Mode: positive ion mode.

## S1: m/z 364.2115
**main peaks (15-100%)** 347.1857 [C20H27O5+ loss of NH3]	329.1747 [C20H25O4+ loss of H2O + NH3]	347.1484	311.1633 [C20H23O3+ loss of 2 H2O + NH3]	283.1692 [C19H23O2+ loss of CH7NO3]	364.2126 [C20H30NO5+ precursor]	301.1799 [C19H25O3+ loss of CH5NO2]	323.1254	329.1373	265.1585 [C19H21O+ loss of CH9NO4]	301.1432 [C18H21O4+ loss of C2H9NO]
**other peaks (0-15%)** 157.1012 [C12H13+]	287.1641 [C18H23O3+ loss of C2H7NO2]	319.1528 [C18H23O5+ loss of C2H7N]
What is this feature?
C20H30NO5+; most likely C20H26O5 as [M+NH4]+. No structure assigned. Confidence 0.96. Retention 7.3 min.

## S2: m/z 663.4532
**main peaks (15-100%)** 495.2658 [C30H40O4P+ loss of C12H24]	439.2031 [C26H32O4P+]	551.3281 [C34H48O4P+ loss of C8H16]	383.1405 [C22H24O4P+]	607.3909 [C38H56O4P+ loss of C4H8]	327.0779
**other peaks (0-15%)** 663.4550 [C42H64O4P+ precursor]
What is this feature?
Neutral formula C42H63O4P ([M+H]+); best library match Tris(2,4-di-tert-butylphenyl)phosphate, SMILES c1(C(C)(C)C)cc(C(C)(C)C)ccc1OP(=O)(Oc1ccc(C(C)(C)C)cc1C(C)(C)C)Oc1ccc(C(C)(C)C)cc1C(C)(C)C. Belongs to Organic acids and derivatives / Organic phosphoric acids and derivatives. Retention 11.3 min.

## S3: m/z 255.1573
**main peaks (15-100%)** 195.1380 [C12H19O2+ loss of H5NaO2]	255.1574 [C12H24NaO4+ precursor]	109.1012 [C8H13+ loss of C4H11NaO4]
**other peaks (0-15%)** 149.1326 [C11H17+ loss of CH7NaO4]	139.0753 [C8H11O2+ loss of C4H13NaO2]	151.1480 [C11H19+ loss of CH5NaO4]	167.1429 [C11H19O+ loss of CH5NaO3]	125.0962 [C8H13O+ loss of C4H11NaO3]	137.0962 [C9H13O+ loss of C3H11NaO3]	95.0856 [C7H11+ loss of C5H13NaO4]	135.0805 [C9H11O+ loss of C3H13NaO3]	191.1432	107.0854	121.1013
What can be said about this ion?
Precursor ion composition C12H24NaO4+; no structure assigned. Retention 8.6 min.

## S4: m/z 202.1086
**main peaks (15-100%)** 161.0822 [C8H9N4+ loss of C2H3N]	202.1088 [C10H12N5+ precursor]	120.0557 [C6H6N3+ loss of C4H6N2]	179.0927
**other peaks (0-15%)** 93.0447 [C5H5N2+ loss of C5H7N3]	79.0292 [C4H3N2+ loss of C6H9N3]	134.0712 [C7H8N3+ loss of C3H4N2]	121.0636	162.0900	175.0975 [C9H11N4+ loss of HCN]	138.0663	119.0603	136.0871	150.0666
Best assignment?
The ion is C10H12N5+. Confidence 0.99. Retention 11.2 min.

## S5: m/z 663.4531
**main peaks (15-100%)** 495.2660 [C30H40O4P+ loss of C12H24]	439.2035 [C26H32O4P+]	551.3286 [C34H48O4P+ loss of C8H16]	383.1407 [C22H24O4P+]	607.3914 [C38H56O4P+ loss of C4H8]	327.0780
**other peaks (0-15%)** 663.4484 [C42H64O4P+ precursor]	251.0483
What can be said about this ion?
Putatively Tris(2,4-di-tert-butylphenyl)phosphate (C42H63O4P, [M+H]+): CC(C)(C)c1ccc(OP(=O)(Oc2ccc(C(C)(C)C)cc2C(C)(C)C)Oc2ccc(C(C)(C)C)cc2C(C)(C)C)c(C(C)(C)C)c1. Belongs to Organic phosphoric acids and derivatives. Retention 11.2 min.

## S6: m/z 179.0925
**main peaks (15-100%)** 137.0822 [C6H9N4+ loss of C2H2O]	179.0928 [C8H11N4O+ precursor]	95.0603 [C5H7N2+ loss of C3H4N2O]
**other peaks (0-15%)** 120.0556 [C6H6N3+ loss of C2H5NO]	138.0663 [C6H8N3O+ loss of C2H3N]	96.0555 [C4H6N3+ loss of C4H5NO]	97.0396 [C4H5N2O+ loss of C4H6N2]	110.0713 [C5H8N3+ loss of C3H3NO]	161.0822	138.1022	136.0869
Which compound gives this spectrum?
The ion is C8H11N4O+. Confidence 1.00. Retention 11.0 min.

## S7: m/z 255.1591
**main peaks (15-100%)** 195.1379 [C12H19O2+ loss of C2H4O2]	109.1013 [C8H13+ loss of C6H10O4]	255.1594 [C14H23O4+ precursor]
**other peaks (0-15%)** 151.1480 [C11H19+ loss of C3H4O4]	139.0753 [C8H11O2+ loss of C6H12O2]	149.1326 [C11H17+ loss of C3H6O4]	167.1435 [C11H19O+ loss of C3H4O3]	137.0960 [C9H13O+ loss of C5H10O3]	125.0961 [C8H13O+ loss of C6H10O3]	95.0859 [C7H11+ loss of C7H12O4]	191.1437	135.0808	111.0810	193.1583
Annotation?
The ion is C14H23O4+. Confidence 0.99. Retention 8.5 min.

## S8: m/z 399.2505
**main peaks (15-100%)** 199.0729 [C6H16O5P+]	358.1511	299.1612 [C12H28O6P+ loss of C6H12O]	399.2534 [C18H40O7P+ precursor]	83.0856 [C6H11+]	101.0960 [C6H13O+]	98.9843 [H4O4P+]
**other peaks (0-15%)** 143.0106 [C2H8O5P+]	357.1480	381.3089	95.0853 [C7H11+]	129.0543 [C6H9O3+]	125.0001 [C2H6O4P+]	111.0441 [C6H7O2+]
Identity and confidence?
Tri(butoxyethyl)phosphate, CCCCOCCOP(=O)(OCCOCCCC)OCCOCCCC; C18H39O7P, [M+H]+. No standard was run. Likely class: Organic phosphoric acids and derivatives. Confidence 0.92. Retention 10.6 min.
Possible structures for C18H39O7P [M+H]+ (probability): Tri(butoxyethyl)phosphate, CCCCOCCOP(=O)(OCCOCCCC)OCCOCCCC 0.92; something else 0.08

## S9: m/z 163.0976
**main peaks (15-100%)** 122.0713 [C6H8N3+ loss of C2H3N]	163.0978 [C8H11N4+ precursor]	136.0869 [C7H10N3+ loss of HCN]	81.0449 [C4H5N2+ loss of C4H6N2]	82.0527	123.0790 [C6H9N3+•]	140.0818
**other peaks (0-15%)** 97.0760 [C5H9N2+ loss of C3H2N2]	95.0604 [C5H7N2+ loss of C3H4N2]	121.0760	120.0557
Which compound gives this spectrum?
The ion is C8H11N4+. Confidence 1.00. Retention 11.2 min.

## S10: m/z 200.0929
**main peaks (15-100%)** 159.0666 [C8H7N4+ loss of C2H3N]	200.0929 [C10H10N5+ precursor]	136.0506	160.0745 [C8H8N4+•]	118.0400 [C6H4N3+ loss of C4H6N2]	109.0397
**other peaks (0-15%)** 133.0634 [C7H7N3+•]	132.0557 [C7H6N3+ loss of C3H4N2]	173.0823 [C9H9N4+ loss of HCN]	177.0771	120.0556	159.1574	77.0135	122.0709
Identity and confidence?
The ion is C10H10N5+. Confidence 0.93. Retention 11.1 min.

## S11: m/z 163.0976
**main peaks (15-100%)** 122.0713 [C6H8N3+ loss of C2H3N]	163.0978 [C8H11N4+ precursor]	136.0869 [C7H10N3+ loss of HCN]	81.0448 [C4H5N2+ loss of C4H6N2]	123.0790 [C6H9N3+•]	82.0526	140.0818
**other peaks (0-15%)** 95.0604 [C5H7N2+ loss of C3H4N2]	97.0760 [C5H9N2+ loss of C3H2N2]	121.0760	120.0555	146.0710	98.0715
What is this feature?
The ion is C8H11N4+. Confidence 1.00. Retention 11.0 min.

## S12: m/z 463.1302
**main peaks (15-100%)** 299.0617 [C16H9F2N2O2+ loss of C7H13FOS]	223.0637	225.0429	91.0574 [C4H11S+]	167.0554	355.0699
**other peaks (0-15%)** 285.0097	227.0222	283.0305	281.0507	297.0831	149.0449	359.0282 [C17H9F2N2O3S+ loss of C6H13F]	303.0194
Identity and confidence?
The ion is C23H22F3N2O3S+. Confidence 0.92. Retention 11.0 min.

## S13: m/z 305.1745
**main peaks (15-100%)** 305.1752 [C18H25O4+ precursor]	287.1644 [C18H23O3+ loss of H2O]	245.1539 [C16H21O2+ loss of C2H4O2]	269.1541 [C18H21O2+ loss of 2 H2O]	259.1694 [C17H23O2+ loss of CH2O2]	227.1433 [C16H19O+ loss of C2H6O3]	241.1589 [C17H21O+ loss of CH2O2 + H2O]	201.1276 [C14H17O+ loss of C4H8O3]	171.1168 [C13H15+ loss of C5H10O4]
**other peaks (0-15%)** 157.1013 [C12H13+ loss of C6H12O4]	175.1118 [C12H15O+ loss of C6H10O3]	159.1168 [C12H15+ loss of C6H10O4]	185.1326 [C14H17+ loss of C4H8O4]	199.1477 [C15H19+ loss of C3H6O4]
Annotation?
The ion is C18H25O4+. Confidence 1.00. Retention 7.4 min.

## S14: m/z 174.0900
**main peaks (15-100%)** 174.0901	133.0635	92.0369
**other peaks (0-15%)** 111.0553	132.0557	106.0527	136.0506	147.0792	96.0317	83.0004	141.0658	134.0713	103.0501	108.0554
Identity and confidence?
No annotation. Retention 10.8 min.

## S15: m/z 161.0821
**main peaks (15-100%)** 120.0557 [C6H6N3+ loss of C2H3N]	161.0823 [C8H9N4+ precursor]	121.0636 [C6H7N3+•]	138.0662	93.0448 [C5H5N2+ loss of C3H4N2]
**other peaks (0-15%)** 79.0293 [C4H3N2+ loss of C4H6N2]	134.0714 [C7H8N3+ loss of HCN]	107.0605
Best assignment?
The ion is C8H9N4+. Confidence 1.00. Retention 11.1 min.

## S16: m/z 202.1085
**main peaks (15-100%)** 161.0822 [C8H9N4+ loss of C2H3N]	202.1090 [C10H12N5+ precursor]	120.0556 [C6H6N3+ loss of C4H6N2]	179.0928
**other peaks (0-15%)** 134.0711 [C7H8N3+ loss of C3H4N2]	93.0447 [C5H5N2+ loss of C5H7N3]	79.0292 [C4H3N2+ loss of C6H9N3]	162.0900	175.0981 [C9H11N4+ loss of HCN]	121.0638	138.0664	136.0871
Best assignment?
The ion is C10H12N5+. Confidence 0.99. Retention 11.0 min.

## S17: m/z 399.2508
**main peaks (15-100%)** 199.0730 [C6H16O5P+]	101.0961 [C6H13O+]	299.1620 [C12H28O6P+ loss of C6H12O]	358.1505	83.0857 [C6H11+]	98.9842 [H4O4P+]	143.0105 [C2H8O5P+]
**other peaks (0-15%)** 124.9998 [C2H6O4P+]	399.2514 [C18H40O7P+ precursor]	357.1477	243.1003 [C8H20O6P+ loss of C10H20O]	225.0887 [C8H18O5P+ loss of C10H22O2]
Which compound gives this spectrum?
Formula C18H39O7P, ion [M+H]+. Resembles Tri(butoxyethyl)phosphate (CCCCOCCOP(=O)(OCCOCCCC)OCCOCCCC) but not peak for peak; possibly an isomer. Belongs to Organic acids and derivatives / Organic phosphoric acids and derivatives. Retention 10.4 min.

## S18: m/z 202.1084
**main peaks (15-100%)** 161.0822 [C8H9N4+ loss of C2H3N]	202.1088 [C10H12N5+ precursor]	120.0556 [C6H6N3+ loss of C4H6N2]	179.0926
**other peaks (0-15%)** 93.0447 [C5H5N2+ loss of C5H7N3]	79.0292 [C4H3N2+ loss of C6H9N3]	121.0635	162.0900	134.0711 [C7H8N3+ loss of C3H4N2]	175.0978 [C9H11N4+ loss of HCN]	138.0661	95.0604	150.0664	136.0870
What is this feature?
The ion is C10H12N5+. Confidence 0.99. Retention 11.3 min.

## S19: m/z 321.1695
**main peaks (15-100%)** 321.1693 [C18H25O5+ precursor]	303.1597 [C18H23O4+ loss of H2O]	126.0914	257.1537 [C17H21O2+ loss of CH2O2 + H2O]	280.1907	275.1642 [C17H23O3+ loss of CH2O2]	285.1484 [C18H21O3+ loss of 2 H2O]	262.1809	173.1329 [C13H17+ loss of C5H8O5]	303.1955	215.1428 [C15H19O+ loss of C3H6O4]	261.1481 [C16H21O3+ loss of C2H4O2]	173.0971	145.1013 [C11H13+ loss of C7H12O5]
Best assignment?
The ion is C18H25O5+. Confidence 0.99. Retention 7.4 min.

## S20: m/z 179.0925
**main peaks (15-100%)** 137.0822 [C6H9N4+ loss of C2H2O]	179.0928 [C8H11N4O+ precursor]	95.0604 [C5H7N2+ loss of C3H4N2O]
**other peaks (0-15%)** 138.0661 [C6H8N3O+ loss of C2H3N]	120.0555 [C6H6N3+ loss of C2H5NO]	96.0555 [C4H6N3+ loss of C4H5NO]	97.0397 [C4H5N2O+ loss of C4H6N2]	138.1026	161.0824 [C8H9N4+ loss of H2O]	110.0713 [C5H8N3+ loss of C3H3NO]	136.0867
What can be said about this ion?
The ion is C8H11N4O+. Confidence 1.00. Retention 11.1 min.

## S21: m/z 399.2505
**main peaks (15-100%)** 199.0730 [C6H16O5P+]	299.1619 [C12H28O6P+ loss of C6H12O]	101.0962 [C6H13O+]	83.0857 [C6H11+]	358.1506	98.9842 [H4O4P+]
**other peaks (0-15%)** 143.0103 [C2H8O5P+]	399.2475 [C18H40O7P+ precursor]	124.9998 [C2H6O4P+]	381.3107	357.1471	142.1224	95.0856	297.2971
Identity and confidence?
Level 3: C18H39O7P | [M+H]+ | Tri(butoxyethyl)phosphate or isomer | CCCCOCCOP(=O)(OCCOCCCC)OCCOCCCC. Class: Organic acids and derivatives / Organic phosphoric acids and derivatives. Retention 10.5 min.

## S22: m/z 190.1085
**main peaks (15-100%)** 149.0819 [C7H9N4+ loss of C2H3N]	190.1088 [C9H12N5+ precursor]	148.0868 [C8H10N3+ loss of CH2N2]	80.0497 [C5H6N+ loss of C4H6N4]	150.0901 [C7H10N4+•]
**other peaks (0-15%)** 108.0555 [C5H6N3+ loss of C4H6N2]	122.0712 [C6H8N3+ loss of C3H4N2]	173.0823 [C9H9N4+ loss of NH3]	124.0871 [C6H10N3+ loss of C3H2N2]	163.0980 [C8H11N4+ loss of HCN]	148.0743 [C7H8N4+•]	107.0603 [C6H7N2+ loss of C3H5N3]	167.0554	149.0235
Identity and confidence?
The ion is C9H12N5+. Confidence 0.99. Retention 11.1 min.

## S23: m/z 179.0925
**main peaks (15-100%)** 137.0822 [C6H9N4+ loss of C2H2O]	95.0604 [C5H7N2+ loss of C3H4N2O]	179.0928 [C8H11N4O+ precursor]
**other peaks (0-15%)** 138.0662 [C6H8N3O+ loss of C2H3N]	120.0555 [C6H6N3+ loss of C2H5NO]	96.0555 [C4H6N3+ loss of C4H5NO]	110.0713 [C5H8N3+ loss of C3H3NO]	97.0396 [C4H5N2O+ loss of C4H6N2]	161.0823	81.0449	138.1023	162.1024	136.0868	124.0868
Best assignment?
The ion is C8H11N4O+. Confidence 0.96. Retention 11.3 min.

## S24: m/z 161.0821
**main peaks (15-100%)** 120.0556 [C6H6N3+ loss of C2H3N]	161.0822 [C8H9N4+ precursor]	121.0635 [C6H7N3+•]	138.0661	93.0447 [C5H5N2+ loss of C3H4N2]
**other peaks (0-15%)** 79.0292 [C4H3N2+ loss of C4H6N2]	134.0714 [C7H8N3+ loss of HCN]	107.0602	119.0603
Best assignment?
The ion is C8H9N4+. Confidence 1.00. Retention 11.2 min.

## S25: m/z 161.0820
**main peaks (15-100%)** 120.0556 [C6H6N3+ loss of C2H3N]	161.0822 [C8H9N4+ precursor]	121.0635 [C6H7N3+•]	138.0661
**other peaks (0-15%)** 93.0447 [C5H5N2+ loss of C3H4N2]	79.0292 [C4H3N2+ loss of C4H6N2]	134.0713 [C7H8N3+ loss of HCN]	107.0604
Annotation?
The ion is C8H9N4+. Confidence 1.00. Retention 11.0 min.

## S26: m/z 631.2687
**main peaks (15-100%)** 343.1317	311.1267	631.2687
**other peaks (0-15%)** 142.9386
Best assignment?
Unknown. Retention 9.9 min.

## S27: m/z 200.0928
**main peaks (15-100%)** 159.0665 [C8H7N4+ loss of C2H3N]	136.0506	160.0743 [C8H8N4+•]	118.0399 [C6H4N3+ loss of C4H6N2]	200.0927 [C10H10N5+ precursor]	109.0397	133.0634 [C7H7N3+•]
**other peaks (0-15%)** 132.0557 [C7H6N3+ loss of C3H4N2]	173.0822 [C9H9N4+ loss of HCN]	177.0770	120.0556	122.0710	105.0444	158.0708
Best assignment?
The ion is C10H10N5+. Confidence 0.93. Retention 11.3 min.

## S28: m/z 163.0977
**main peaks (15-100%)** 122.0713 [C6H8N3+ loss of C2H3N]	163.0978 [C8H11N4+ precursor]	136.0869 [C7H10N3+ loss of HCN]	81.0449 [C4H5N2+ loss of C4H6N2]	82.0527	123.0790 [C6H9N3+•]	140.0818
**other peaks (0-15%)** 97.0760 [C5H9N2+ loss of C3H2N2]	95.0604 [C5H7N2+ loss of C3H4N2]	121.0760	120.0556
What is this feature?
The ion is C8H11N4+. Confidence 1.00. Retention 11.1 min.

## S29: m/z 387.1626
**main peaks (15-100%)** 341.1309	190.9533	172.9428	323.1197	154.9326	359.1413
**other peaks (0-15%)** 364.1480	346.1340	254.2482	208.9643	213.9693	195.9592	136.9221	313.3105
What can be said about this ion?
Not annotated. Retention 9.9 min.

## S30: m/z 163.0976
**main peaks (15-100%)** 122.0713 [C6H8N3+ loss of C2H3N]	163.0978 [C8H11N4+ precursor]	136.0869 [C7H10N3+ loss of HCN]	81.0449 [C4H5N2+ loss of C4H6N2]	82.0527	123.0790 [C6H9N3+•]	140.0817
**other peaks (0-15%)** 95.0603 [C5H7N2+ loss of C3H4N2]	97.0760 [C5H9N2+ loss of C3H2N2]	121.0761	120.0556	79.0292
Best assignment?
The ion is C8H11N4+. Confidence 1.00. Retention 11.3 min.

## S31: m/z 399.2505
**main peaks (15-100%)** 199.0729 [C6H16O5P+]	299.1619 [C12H28O6P+ loss of C6H12O]	83.0857 [C6H11+]	101.0961 [C6H13O+]	143.0103 [C2H8O5P+]
**other peaks (0-15%)** 98.9843 [H4O4P+]	317.2065	95.0856	81.0699	123.0413	109.1013	149.0234	202.0679	101.0601
Annotation?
[M+H]+ of C18H39O7P. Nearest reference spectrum Tri(butoxyethyl)phosphate, CCCCOCCOP(=O)(OCCOCCCC)OCCOCCCC; the fit is partial, so an isomer is as likely. Class: Organic acids and derivatives / Organic phosphoric acids and derivatives. Retention 11.0 min.

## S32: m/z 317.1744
**main peaks (15-100%)** 317.1743 [C19H25O4+ precursor]	299.1646 [C19H23O3+ loss of H2O]	271.1693 [C18H23O2+ loss of CH2O2]
**other peaks (0-15%)** 257.1547 [C17H21O2+ loss of C2H4O2]	281.1543 [C19H21O2+ loss of 2 H2O]	239.1434 [C17H19O+ loss of C2H6O3]	157.1013 [C12H13+ loss of C7H12O4]	253.1586 [C18H21O+ loss of CH2O2 + H2O]	159.1172 [C12H15+ loss of C7H10O4]	215.1070 [C14H15O2+ loss of C5H10O2]	183.1168 [C14H15+ loss of C5H10O4]	135.0804 [C9H11O+ loss of C10H14O3]	211.1479 [C16H19+ loss of C3H6O4]	299.1997
Annotation?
The ion is C19H25O4+. Confidence 0.99. Retention 7.4 min.

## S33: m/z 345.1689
**main peaks (15-100%)** 345.1684 [C20H25O5+ precursor]	299.1656 [C19H23O3+ loss of CH2O2]
**other peaks (0-15%)** 327.1594 [C20H23O4+ loss of H2O]	229.0861 [C14H13O3+ loss of C6H12O2]	173.0957 [C12H13O+ loss of C8H12O4]	281.1535 [C19H21O2+ loss of CH2O2 + H2O]	317.1746 [C19H25O4+ loss of CO]	285.1487 [C18H21O3+ loss of C2H4O2]	215.1066 [C14H15O2+ loss of C6H10O3]	243.1015 [C15H15O3+ loss of C5H10O2]	253.1590 [C18H21O+ loss of C2H4O4]	271.1689 [C18H23O2+ loss of C2H2O3]	201.0910 [C13H13O2+ loss of C7H12O3]	197.1332 [C15H17+ loss of C5H8O5]
What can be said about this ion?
The ion is C20H25O5+. Confidence 0.99. Retention 7.4 min.

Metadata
Source given for the study: environmental samples
MS platform: Q Exactive
Material: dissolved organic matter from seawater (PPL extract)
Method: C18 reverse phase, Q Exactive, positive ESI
Extract: solid phase extraction (PPL), methanol
Title: Lab ETNP 2017 and 2018
Keywords: DOM, marine metabolomes
